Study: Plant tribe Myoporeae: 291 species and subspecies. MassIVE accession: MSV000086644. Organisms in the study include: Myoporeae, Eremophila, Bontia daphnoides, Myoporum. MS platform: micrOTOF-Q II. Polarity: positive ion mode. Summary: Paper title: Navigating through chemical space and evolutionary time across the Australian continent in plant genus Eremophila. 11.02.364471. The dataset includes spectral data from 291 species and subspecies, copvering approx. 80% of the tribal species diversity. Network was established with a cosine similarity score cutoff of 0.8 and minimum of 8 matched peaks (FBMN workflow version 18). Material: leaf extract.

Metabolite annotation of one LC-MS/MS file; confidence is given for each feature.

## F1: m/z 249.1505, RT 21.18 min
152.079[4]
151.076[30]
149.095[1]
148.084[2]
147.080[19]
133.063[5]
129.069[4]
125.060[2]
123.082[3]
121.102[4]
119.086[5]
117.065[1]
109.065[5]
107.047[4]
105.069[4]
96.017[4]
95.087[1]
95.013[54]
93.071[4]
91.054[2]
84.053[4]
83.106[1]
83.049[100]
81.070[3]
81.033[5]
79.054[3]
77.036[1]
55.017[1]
C15H21O3+; most likely C15H20O3 as [M+H]+. No structure assigned. Confidence 0.93.
Peaks: 151.076: C9H11O2+; 147.080: C10H11O+; 129.069: C10H9+; 121.102: C9H13+; 119.086: C9H11+; 109.065: C7H9O+; 105.069: C8H9+; 95.013: C5H3O2+; 83.049: C5H7O+; 81.033: C5H5O+
Chance of each structure for C15H20O3 [M+H]+: Dehydrongaione, CC(C)=CC(=O)CC1(C)CCC(c2ccoc2)O1: 24%; 1-(furan-3-yl)-4,8-dimethylnon-7-ene-1,6-dione, CC(C)=CC(=O)CC(C)CCC(=O)c1ccoc1: 8%; CC(C)=CC(=O)C1C(C)CCC1(O)c1ccoc1: 7%; something else: 61%

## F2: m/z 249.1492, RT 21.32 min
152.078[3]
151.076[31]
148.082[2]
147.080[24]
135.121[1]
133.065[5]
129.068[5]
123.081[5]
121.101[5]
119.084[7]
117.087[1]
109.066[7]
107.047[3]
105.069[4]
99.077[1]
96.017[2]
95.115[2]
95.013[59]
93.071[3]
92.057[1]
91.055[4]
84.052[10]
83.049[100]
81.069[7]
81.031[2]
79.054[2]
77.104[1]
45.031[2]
C15H21O3+; most likely C15H20O3 as [M+H]+. No structure assigned. Confidence 0.93.
Peaks: 151.076: C9H11O2+; 147.080: C10H11O+; 133.065: C9H9O+; 123.081: C8H11O+; 121.101: C9H13+; 119.084: C9H11+; 95.013: C5H3O2+; 91.055: C7H7+; 83.049: C5H7O+; 81.069: C6H9+
Chance of each structure for C15H20O3 [M+H]+: Dehydrongaione, CC(C)=CC(=O)CC1(C)CCC(c2ccoc2)O1: 24%; 1-(furan-3-yl)-4,8-dimethylnon-7-ene-1,6-dione, CC(C)=CC(=O)CC(C)CCC(=O)c1ccoc1: 8%; CC(C)=CC(=O)C1C(C)CCC1(O)c1ccoc1: 7%; something else: 61%

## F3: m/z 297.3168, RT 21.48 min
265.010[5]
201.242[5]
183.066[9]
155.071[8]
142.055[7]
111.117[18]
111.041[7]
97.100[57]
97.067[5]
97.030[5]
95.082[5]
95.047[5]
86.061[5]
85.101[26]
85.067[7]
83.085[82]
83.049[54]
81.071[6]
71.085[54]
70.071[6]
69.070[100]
The ion is C20H41O+. Confidence 0.99.
Peaks: 111.117: C8H15+; 97.100: C7H13+; 85.101: C6H13+; 83.085: C6H11+; 81.071: C6H9+; 71.085: C5H11+; 69.070: C5H9+

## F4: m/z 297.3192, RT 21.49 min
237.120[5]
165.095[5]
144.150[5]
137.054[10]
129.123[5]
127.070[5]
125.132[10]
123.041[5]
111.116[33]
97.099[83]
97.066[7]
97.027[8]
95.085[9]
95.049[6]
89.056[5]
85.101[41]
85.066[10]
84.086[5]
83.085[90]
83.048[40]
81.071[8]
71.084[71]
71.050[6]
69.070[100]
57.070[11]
The ion is C20H41O+. Confidence 0.99.
Peaks: 125.132: C9H17+; 111.116: C8H15+; 97.099: C7H13+; 95.085: C7H11+; 85.101: C6H13+; 85.066: C5H9O+; 83.085: C6H11+; 71.084: C5H11+; 71.050: C4H7O+; 69.070: C5H9+; 57.070: C4H9+

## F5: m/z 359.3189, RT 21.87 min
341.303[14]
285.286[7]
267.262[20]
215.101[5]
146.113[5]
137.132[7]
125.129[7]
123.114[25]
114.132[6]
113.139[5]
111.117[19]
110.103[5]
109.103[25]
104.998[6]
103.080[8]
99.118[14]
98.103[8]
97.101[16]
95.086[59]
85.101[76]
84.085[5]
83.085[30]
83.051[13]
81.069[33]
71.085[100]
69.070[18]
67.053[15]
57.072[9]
Lipid MG 18:0 (C21H42O4, [M+H]+); chains and positions are not fixed. Confidence 0.97.
Peaks: 341.303: C21H41O3+; 137.132: C10H17+; 111.117: C8H15+; 97.101: C7H13+; 95.086: C7H11+; 85.101: C6H13+; 83.085: C6H11+; 81.069: C6H9+; 71.085: C5H11+; 69.070: C5H9+; 67.053: C5H7+

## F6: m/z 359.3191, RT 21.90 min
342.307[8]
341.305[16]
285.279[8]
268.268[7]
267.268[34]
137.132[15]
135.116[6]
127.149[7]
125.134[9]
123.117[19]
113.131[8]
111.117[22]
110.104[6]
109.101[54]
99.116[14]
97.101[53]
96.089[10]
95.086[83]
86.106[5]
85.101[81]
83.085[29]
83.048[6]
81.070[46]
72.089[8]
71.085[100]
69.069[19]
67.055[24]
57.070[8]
MG 18:0, C21H42O4, [M+H]+ (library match).
Peaks: 341.305: C21H41O3+; 285.279: C18H37O2+; 267.268: C18H35O+; 137.132: C10H17+; 135.116: C10H15+; 123.117: C9H15+; 111.117: C8H15+; 109.101: C8H13+; 99.116: C7H15+; 97.101: C7H13+; 95.086: C7H11+; 85.101: C6H13+; 83.085: C6H11+; 81.070: C6H9+; 71.085: C5H11+; 69.069: C5H9+; 67.055: C5H7+; 57.070: C4H9+

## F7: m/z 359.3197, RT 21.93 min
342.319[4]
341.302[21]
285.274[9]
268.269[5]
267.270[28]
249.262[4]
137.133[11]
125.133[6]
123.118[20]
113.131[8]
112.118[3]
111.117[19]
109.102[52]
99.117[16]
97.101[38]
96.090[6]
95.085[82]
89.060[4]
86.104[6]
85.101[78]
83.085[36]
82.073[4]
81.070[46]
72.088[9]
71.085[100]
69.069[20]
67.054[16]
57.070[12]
Lipid MG 18:0 (C21H42O4, [M+H]+); chains and positions are not fixed. Confidence 0.99.
Peaks: 341.302: C21H41O3+; 267.270: C18H35O+; 137.133: C10H17+; 125.133: C9H17+; 111.117: C8H15+; 109.102: C8H13+; 99.117: C7H15+; 97.101: C7H13+; 95.085: C7H11+; 85.101: C6H13+; 83.085: C6H11+; 81.070: C6H9+; 71.085: C5H11+; 69.069: C5H9+; 67.054: C5H7+; 57.070: C4H9+

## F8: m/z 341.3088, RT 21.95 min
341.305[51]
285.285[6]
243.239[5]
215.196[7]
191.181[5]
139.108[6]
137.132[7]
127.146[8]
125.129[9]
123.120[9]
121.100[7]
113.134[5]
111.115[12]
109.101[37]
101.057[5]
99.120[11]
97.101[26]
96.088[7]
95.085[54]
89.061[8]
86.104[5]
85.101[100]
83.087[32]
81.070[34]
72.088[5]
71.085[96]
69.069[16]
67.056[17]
The ion is C21H41O3+. Class: Glycerolipids. Confidence 1.00.
Peaks: 341.305: C21H41O3+ precursor; 137.132: C10H17+; 121.100: C9H13+; 113.134: C8H17+; 111.115: C8H15+; 109.101: C8H13+; 97.101: C7H13+; 95.085: C7H11+; 85.101: C6H13+; 81.070: C6H9+; 71.085: C5H11+; 69.069: C5H9+
